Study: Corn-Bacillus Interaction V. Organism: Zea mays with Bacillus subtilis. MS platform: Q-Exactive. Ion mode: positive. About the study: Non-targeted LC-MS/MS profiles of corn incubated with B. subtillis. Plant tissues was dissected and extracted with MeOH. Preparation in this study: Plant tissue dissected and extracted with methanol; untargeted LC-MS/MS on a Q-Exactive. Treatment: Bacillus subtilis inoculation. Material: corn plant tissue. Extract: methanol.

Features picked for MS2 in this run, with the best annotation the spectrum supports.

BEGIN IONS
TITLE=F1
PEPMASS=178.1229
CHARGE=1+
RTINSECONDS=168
91.0542 223 C7H7+
92.0576 18
95.0491 23 C6H7O+
97.9913 64
116.0019 52
119.0492 514 C8H7O+
119.0855 279 C9H11+
120.0525 53
121.0648 144 C8H9O+
122.0601 33 C7H8NO+
133.0648 79 C9H9O+
135.0314 25
150.0550 280
151.0587 32
161.0602 30
161.0962 552 C11H13O+
162.0994 31
178.1226 999 C11H16NO+ precursor
END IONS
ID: The ion is C11H16NO+.

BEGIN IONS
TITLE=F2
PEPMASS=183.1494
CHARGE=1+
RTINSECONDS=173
83.0493 94 C5H7O+
84.0809 29
84.9599 59
85.0649 76 C5H9O+
100.0757 999 C5H10NO+
101.0790 70
113.9637 49
128.0308 11
131.9743 15
143.9970 11
156.1384 777 C9H18NO+
157.1419 101
183.1491 100 C10H19N2O+ precursor
END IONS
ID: Ion C10H19N2O+, likely [M+H]+ of C10H18N2O; structure open.

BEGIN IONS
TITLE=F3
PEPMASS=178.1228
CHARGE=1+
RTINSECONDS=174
88.0216 20
91.0543 155 C7H7+
92.0576 10
95.0491 23 C6H7O+
97.9914 67
116.0019 55
119.0492 502 C8H7O+
119.0855 24 C9H11+
120.0525 48
121.0647 22 C8H9O+
122.0601 28 C7H8NO+
133.0648 10
135.0313 25
150.0551 263
151.0586 26
155.9748 11
161.0962 39 C11H13O+
178.1227 999 C11H16NO+ precursor
END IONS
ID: The ion is C11H16NO+.

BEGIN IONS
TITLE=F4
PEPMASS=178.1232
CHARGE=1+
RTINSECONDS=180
88.0218 20
91.0543 145 C7H7+
92.0578 13
95.0493 23 C6H7O+
97.9915 82
116.0020 63
119.0493 478 C8H7O+
119.0861 10
120.0526 49
121.0651 14
122.0602 24 C7H8NO+
135.0315 24
150.0552 255
151.0589 23
155.9753 12
161.0963 22 C11H13O+
162.0549 11
178.1228 999 C11H16NO+ precursor
END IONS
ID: The ion is C11H16NO+.

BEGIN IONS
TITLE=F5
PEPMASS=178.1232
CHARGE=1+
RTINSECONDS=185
88.0219 17
91.0543 155 C7H7+
92.0575 11
95.0494 21 C6H7O+
97.9914 77
116.0020 56
119.0493 506 C8H7O+
119.0854 12
120.0526 50
121.0647 15
122.0601 30 C7H8NO+
134.0129 8
135.0315 24
150.0551 256
151.0588 26
155.9752 8
161.0958 15
178.1228 999 C11H16NO+ precursor
END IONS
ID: The ion is C11H16NO+.

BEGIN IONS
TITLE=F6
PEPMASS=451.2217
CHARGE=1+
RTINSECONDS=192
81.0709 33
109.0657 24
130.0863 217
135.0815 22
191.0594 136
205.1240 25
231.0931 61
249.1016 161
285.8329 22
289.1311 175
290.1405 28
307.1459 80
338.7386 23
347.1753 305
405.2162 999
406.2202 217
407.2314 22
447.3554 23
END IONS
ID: Unassigned.

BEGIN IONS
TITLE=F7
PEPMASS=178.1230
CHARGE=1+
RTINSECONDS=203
88.0216 16
91.0543 132 C7H7+
92.0576 10
95.0493 21 C6H7O+
97.9914 79
116.0019 58
119.0492 471 C8H7O+
120.0524 47
121.0648 15
122.0602 25 C7H8NO+
134.0125 8
135.0313 19
147.0441 11
150.0551 255
151.0586 32
155.9748 11
165.0423 9
178.1227 999 C11H16NO+ precursor
END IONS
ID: The ion is C11H16NO+.

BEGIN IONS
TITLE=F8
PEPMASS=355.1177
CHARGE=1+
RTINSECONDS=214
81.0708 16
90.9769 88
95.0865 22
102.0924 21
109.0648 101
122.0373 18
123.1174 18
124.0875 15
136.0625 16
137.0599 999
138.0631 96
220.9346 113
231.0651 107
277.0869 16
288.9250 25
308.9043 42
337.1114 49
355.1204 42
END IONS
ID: No annotation.

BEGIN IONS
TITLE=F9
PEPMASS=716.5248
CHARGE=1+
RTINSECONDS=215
81.0700 279 C6H9+
83.0863 52 C6H11+
85.1019 52 C6H13+
93.0708 42 C7H9+
95.0855 334 C7H11+
109.1020 145 C8H13+
109.9677 36
121.1027 55
123.1177 73 C9H15+
184.0202 36
465.4661 45 C31H61O2+
575.5037 999 C37H67O4+
576.5090 426
577.5219 54 C37H69O4+
END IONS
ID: Level 3: PE 34:2 | C39H74NO8P | [M+H]+.

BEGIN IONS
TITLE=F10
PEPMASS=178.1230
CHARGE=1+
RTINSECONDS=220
88.0218 16
91.0543 144 C7H7+
92.0577 7
95.0492 21 C6H7O+
97.9914 91
116.0019 74
119.0492 478 C8H7O+
120.0526 47
121.0648 10
122.0601 22 C7H8NO+
134.0125 16
135.0316 21
150.0550 266
151.0586 29
155.9749 9
161.1323 6
162.0548 7
178.1227 999 C11H16NO+ precursor
END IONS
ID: The ion is C11H16NO+.

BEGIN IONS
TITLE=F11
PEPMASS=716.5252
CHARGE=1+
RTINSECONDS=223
81.0701 284 C6H9+
83.0864 125 C6H11+
85.1019 54 C6H13+
95.0858 382 C7H11+
109.1019 119 C8H13+
121.1020 56 C9H13+
123.1179 73 C9H15+
133.1022 36
137.1339 42
175.1495 49 C13H19+
239.2397 40
306.2829 53
421.1181 35
514.2812 41
575.5029 999 C37H67O4+
576.5064 540
577.5185 55 C37H69O4+
639.0956 40
END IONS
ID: Level 3: PE 34:2 | C39H74NO8P | [M+H]+.

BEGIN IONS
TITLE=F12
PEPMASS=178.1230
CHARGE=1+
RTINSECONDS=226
88.0216 20
91.0543 142 C7H7+
92.0578 9
95.0491 21 C6H7O+
97.9914 105
116.0020 73
119.0492 501 C8H7O+
120.0526 49
121.0647 9
122.0601 29 C7H8NO+
133.1012 10
134.0124 11
135.0314 23
141.0546 11
150.0551 299
151.0585 28
161.0965 9
178.1227 999 C11H16NO+ precursor
END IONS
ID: The ion is C11H16NO+.

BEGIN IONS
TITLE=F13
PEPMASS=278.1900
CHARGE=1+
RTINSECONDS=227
84.0809 76 C5H10N+
91.0543 323 C7H7+
92.0575 27
105.0699 265 C8H9+
106.0732 22
117.0699 245 C9H9+
118.0732 23
129.0698 26 C10H9+
155.0856 79 C12H11+
178.0777 28
179.0855 32 C14H11+
191.0855 145 C15H11+
192.0893 29
205.1012 64 C16H13+
218.1092 70 C17H14+•
233.1325 408 C18H17+
234.1358 99
278.1899 999 C20H24N+ precursor
END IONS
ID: The ion is C20H24N+. Likely class: Dibenzocycloheptenes.

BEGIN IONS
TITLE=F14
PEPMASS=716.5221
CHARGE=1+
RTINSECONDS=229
81.0709 279 C6H9+
83.0863 128 C6H11+
85.1016 50 C6H13+
93.0705 108 C7H9+
95.0857 229 C7H11+
107.0864 38
109.1022 165 C8H13+
121.1024 38
123.1178 51 C9H15+
133.1030 34
137.1334 48 C10H17+
181.9671 31
188.1253 32
282.2835 52
306.2832 67
575.5027 999 C37H67O4+
576.5065 387
577.5202 69 C37H69O4+
END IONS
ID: Lipid: PE 34:2 (C39H74NO8P, [M+H]+).

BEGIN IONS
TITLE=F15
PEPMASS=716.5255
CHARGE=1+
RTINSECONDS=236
79.0548 40 C6H7+
81.0702 306 C6H9+
83.0864 137 C6H11+
85.1018 54 C6H13+
93.0703 34
95.0856 256 C7H11+
107.0859 35
109.1025 202
123.1182 62
263.2405 34
306.2833 50
364.3754 31
449.1648 32
458.2603 37
575.4189 64
575.5038 999 C37H67O4+
576.5059 554
577.5219 71 C37H69O4+
END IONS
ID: Lipid: PE 34:2 (C39H74NO8P, [M+H]+). Only the total of carbons and double bonds is known.

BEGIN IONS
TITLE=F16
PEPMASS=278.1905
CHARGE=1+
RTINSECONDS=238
80.9481 172
81.0707 69 C6H9+
84.0816 63 C5H10N+
91.0543 282 C7H7+
95.0861 50 C7H11+
105.0700 286 C8H9+
109.1027 59
117.0699 190 C9H9+
149.0235 117
155.0877 62
178.1251 130
191.0857 143 C15H11+
205.1033 54
233.1329 338 C18H17+
234.1394 80 C18H18+•
238.1440 132
257.1105 84
278.1902 999 C20H24N+ precursor
END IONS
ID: The ion is C20H24N+.

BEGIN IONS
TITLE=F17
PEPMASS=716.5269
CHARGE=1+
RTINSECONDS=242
81.0701 316 C6H9+
83.0861 58 C6H11+
85.1017 49 C6H13+
93.0706 65 C7H9+
95.0856 323 C7H11+
97.1019 46 C7H13+
109.1023 147 C8H13+
121.1021 53 C9H13+
123.1183 62
197.2181 33
239.2380 44 C16H31O+
263.2387 39
398.4016 38
575.5034 999 C37H67O4+
576.5070 456
577.5196 107 C37H69O4+
END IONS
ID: PE 34:2, C39H74NO8P, [M+H]+; phosphatidylethanolamine by its class-specific fragments.

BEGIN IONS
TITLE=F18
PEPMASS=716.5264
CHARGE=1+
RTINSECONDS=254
81.0658 52
81.0699 359 C6H9+
83.0863 127 C6H11+
85.1019 50 C6H13+
89.0597 500
93.0705 39
95.0857 361 C7H11+
107.0866 56 C8H11+
109.1015 234 C8H13+
119.0868 46 C9H11+
121.1024 53 C9H13+
123.1183 130
133.0875 125
177.1150 151
239.2387 53 C16H31O+
575.5040 999 C37H67O4+
576.5073 482
577.5255 170
END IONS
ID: phosphatidylethanolamine; PE 34:2; C39H74NO8P; [M+H]+.

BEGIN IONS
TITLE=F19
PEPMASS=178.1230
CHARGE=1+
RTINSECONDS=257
88.0216 14
91.0543 158 C7H7+
92.0574 13
95.0492 23 C6H7O+
97.9914 92
116.0020 69
119.0492 519 C8H7O+
120.0525 47
121.0648 15
122.0599 31 C7H8NO+
134.0124 10
135.0317 25
141.0545 6
150.0551 254
151.0585 27
155.9746 9
165.0419 6
178.1227 999 C11H16NO+ precursor
END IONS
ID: The ion is C11H16NO+.

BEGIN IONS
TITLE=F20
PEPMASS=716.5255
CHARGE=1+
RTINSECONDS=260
79.0549 37
81.0701 300 C6H9+
83.0864 114 C6H11+
85.0605 29
85.1020 41 C6H13+
93.0707 31
95.0855 299 C7H11+
97.1021 50 C7H13+
107.0860 51 C8H11+
109.1022 159 C8H13+
121.1016 37
123.1179 53 C9H15+
137.1338 34
154.9040 29
306.2815 49 C20H36NO+
575.5038 999 C37H67O4+
576.5075 476
577.5194 84 C37H69O4+
END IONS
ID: Level 3: PE 34:2 | C39H74NO8P | [M+H]+.

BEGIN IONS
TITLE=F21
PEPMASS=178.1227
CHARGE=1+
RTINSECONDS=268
88.0215 15
91.0542 126 C7H7+
92.0577 8
95.0492 20 C6H7O+
97.9914 110
116.0019 88
119.0492 449 C8H7O+
120.0525 49
121.0645 12
122.0599 22 C7H8NO+
134.0123 18
135.0315 19
150.0551 228
151.0587 23
151.0756 11
155.9745 7
162.0550 6
178.1226 999 C11H16NO+ precursor
END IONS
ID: The ion is C11H16NO+.

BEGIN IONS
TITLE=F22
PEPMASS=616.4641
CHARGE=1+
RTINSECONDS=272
80.0553 26
87.0446 35
89.0598 164 C4H9O2+
97.0651 24
99.0814 88 C6H11O+
101.0970 95 C6H13O+
115.0754 250 C6H11O2+
117.0910 999 C6H13O2+
118.0957 68
133.0876 126
140.0702 27
175.1330 405 C9H19O3+
177.1144 80
221.1405 21
233.1743 198 C12H25O4+
234.1810 25
447.3461 125
448.3578 29
END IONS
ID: [M+NH4]+ of C30H62O11: PPG (10), CC(O)COC(C)COC(C)COC(C)COC(C)COC(C)COC(C)COC(C)COC(C)COC(C)CO, or an isomer much like it.
Chance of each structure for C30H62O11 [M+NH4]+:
- PPG (10), CC(O)COC(C)COC(C)COC(C)COC(C)COC(C)COC(C)COC(C)COC(C)COC(C)CO: 0.46
- CC(O)COC(C)COC(C)COC(C)COC(C)COCC(C)OCC(C)OCC(C)OCC(C)OCC(C)O: 0.10
- not listed: 0.44

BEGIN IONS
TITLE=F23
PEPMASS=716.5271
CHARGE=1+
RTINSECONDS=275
81.0701 270 C6H9+
83.0862 57 C6H11+
85.1020 61 C6H13+
93.0705 58 C7H9+
95.0855 347 C7H11+
97.1022 57 C7H13+
103.0390 393 C4H7O3+
109.1024 151 C8H13+
121.1024 38
123.1182 110
306.2811 41 C20H36NO+
313.2747 32
447.2906 34
447.3505 59 C28H47O4+
456.5016 38
575.5030 999 C37H67O4+
576.5073 534
577.5190 94 C37H69O4+
END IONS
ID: PE 34:2, C39H74NO8P, [M+H]+; phosphatidylethanolamine by its class-specific fragments.

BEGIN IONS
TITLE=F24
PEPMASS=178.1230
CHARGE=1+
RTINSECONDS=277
88.0218 18
91.0543 140 C7H7+
92.0575 12
95.0491 22 C6H7O+
97.9914 96
116.0020 77
119.0492 477 C8H7O+
120.0525 52
121.0649 8
122.0599 25 C7H8NO+
134.0123 12
135.0313 29
150.0551 260
151.0585 30
155.9748 8
162.0549 7
165.0423 9
178.1227 999 C11H16NO+ precursor
END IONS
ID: The ion is C11H16NO+.

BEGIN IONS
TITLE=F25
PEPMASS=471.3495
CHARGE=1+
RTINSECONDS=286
95.0856 188 C7H11+
107.0856 210 C8H11+
119.0856 244 C9H11+
121.1013 206 C9H13+
133.1013 174 C10H13+
145.1013 193 C11H13+
147.1169 303 C11H15+
159.1171 186 C12H15+
173.1326 155 C13H17+
175.1483 253 C13H19+
177.1639 277 C13H21+
187.1482 368 C14H19+
189.1638 364 C14H21+
201.1638 921 C15H21+
202.1672 169
205.1589 999 C14H21O+
206.1623 191
407.3311 279 C29H43O+
END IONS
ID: The ion is C30H47O4+.
Chance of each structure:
- euscaphic acid, CC1CCC2(C(=O)O)CCC3(C)C(=CCC4C5(C)CC(O)C(O)C(C)(C)C5CCC43C)C2C1(C)O as [M+H-H2O]+: 0.30
- Goreishic acid I, CC1=C2C3=CCC4C5(C)CC(O)C(O)C(C)(C)C5CCC4(C)C3(C)CCC2(C(=O)O)CCC1C as [M+H]+: 0.04
- 3-Oxopomolic acid, CC1CCC2(C(=O)O)CCC3(C)C(=CCC4C5(C)CCC(=O)C(C)(C)C5CCC43C)C2C1(C)O as [M+H]+: 0.03
- not listed: 0.63

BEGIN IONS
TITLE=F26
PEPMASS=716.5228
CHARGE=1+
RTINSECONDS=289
81.0700 399 C6H9+
83.0863 88 C6H11+
85.1020 99 C6H13+
93.0707 89 C7H9+
95.0856 328 C7H11+
97.1018 44 C7H13+
103.0753 195 C5H11O2+
109.1014 162 C8H13+
119.0865 47 C9H11+
121.1022 48 C9H13+
123.1180 91 C9H15+
133.1021 43 C10H13+
161.1196 101 C11H15N+•
437.1935 941
438.1961 224
575.5038 999 C37H67O4+
576.5077 488
577.5253 101
END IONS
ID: [M+H]+ of PE 34:2, C39H74NO8P (rule-based lipid annotation).

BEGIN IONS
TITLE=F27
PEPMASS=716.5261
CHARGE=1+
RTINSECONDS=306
79.0544 65 C6H7+
81.0701 330 C6H9+
83.0856 105 C6H11+
85.1013 103 C6H13+
89.0599 52
93.0700 69 C7H9+
95.0856 366 C7H11+
97.1014 86 C7H13+
107.0857 61 C8H11+
109.1012 184 C8H13+
117.0923 59
121.1027 66
123.1169 120 C9H15+
239.2372 52 C16H31O+
306.2789 77 C20H36NO+
575.5038 999 C37H67O4+
576.5074 522
577.5134 108
END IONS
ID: Level 3: PE 34:2 | C39H74NO8P | [M+H]+. Only the total of carbons and double bonds is known.

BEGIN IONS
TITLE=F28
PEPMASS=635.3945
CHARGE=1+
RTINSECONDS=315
89.0598 265
95.0856 195 C7H11+
119.0856 187 C9H11+
121.1012 134 C9H13+
133.0875 210
135.1169 140 C10H15+
147.0442 999 C9H7O2+
159.1170 132 C12H15+
165.0547 383 C9H9O3+
175.1506 170
177.1639 144 C13H21+
187.1483 199 C14H19+
189.1639 222 C14H21+
201.1638 388 C15H21+
205.1589 292 C14H21O+
407.3311 213 C29H43O+
409.3089 133 C28H41O2+
435.3262 256 C30H43O2+
END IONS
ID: Ion C39H55O7+, likely [M+H]+ of C39H54O7; structure open.
Chance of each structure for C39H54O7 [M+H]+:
- 3-O-trans-p-coumaroyltormentic acid, CC1CCC2(C(=O)O)CCC3(C)C(=CCC4C5(C)CC(O)C(OC(=O)C=Cc6ccc(O)cc6)C(C)(C)C5CCC43C)C2C1(C)O: 0.10
- not listed: 0.90

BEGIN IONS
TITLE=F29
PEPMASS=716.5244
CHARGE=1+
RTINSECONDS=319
81.0701 383 C6H9+
83.0856 147 C6H11+
85.1013 116 C6H13+
87.0442 97 C4H7O2+
89.0598 258
93.0700 102 C7H9+
95.0856 415 C7H11+
97.1012 97 C7H13+
102.0676 95
109.1013 197 C8H13+
117.0910 116 C6H13O2+
121.1012 87 C9H13+
123.1169 124 C9H15+
133.0859 225
177.1123 96
575.5035 999 C37H67O4+
576.5071 525
577.5132 132
END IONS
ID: PE 34:2, C39H74NO8P, [M+H]+; phosphatidylethanolamine by its class-specific fragments.

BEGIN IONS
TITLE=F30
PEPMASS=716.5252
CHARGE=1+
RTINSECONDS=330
81.0701 369 C6H9+
83.0857 131 C6H11+
85.1013 104 C6H13+
87.0441 136 C4H7O2+
89.0598 203
95.0856 364 C7H11+
97.1012 87 C7H13+
102.0676 113
103.0390 415 C4H7O3+
109.1012 179 C8H13+
117.0910 183 C6H13O2+
123.1168 118 C9H15+
124.0822 86
133.0860 181
177.1122 85
575.5036 999 C37H67O4+
576.5073 499
577.5139 149
END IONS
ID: Lipid: PE 34:2 (C39H74NO8P, [M+H]+). Sum composition; the individual chains are not resolved.

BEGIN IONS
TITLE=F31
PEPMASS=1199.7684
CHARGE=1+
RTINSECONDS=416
89.0607 51
109.1021 41 C8H13+
203.1461 42
219.1746 999 C15H23O+ (*Cc1cc(C(C)(C)C)c(O)c(C(C)(C)C)c1)
220.1818 158 C15H24O+•
302.6694 43
335.3326 36
471.0619 48
512.4150 47
760.3019 44
825.2824 49
843.9455 38
1199.7771 424 C73H108NaO12+ precursor
END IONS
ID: [M+Na]+ of C73H108O12: Antioxidant 1010, CC(C)(C)c1cc(CCC(=O)OCC(COC(=O)CCc2cc(C(C)(C)C)c(O)c(C(C)(C)C)c2)(COC(=O)CCc2cc(C(C)(C)C)c(O)c(C(C)(C)C)c2)COC(=O)CCc2cc(C(C)(C)C)c(O)c(C(C)(C)C)c2)cc(C(C)(C)C)c1O.
Chance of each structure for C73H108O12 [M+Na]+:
- Antioxidant 1010, CC(C)(C)c1cc(CCC(=O)OCC(COC(=O)CCc2cc(C(C)(C)C)c(O)c(C(C)(C)C)c2)(COC(=O)CCc2cc(C(C)(C)C)c(O)c(C(C)(C)C)c2)COC(=O)CCc2cc(C(C)(C)C)c(O)c(C(C)(C)C)c2)cc(C(C)(C)C)c1O: 0.93
- not listed: 0.07
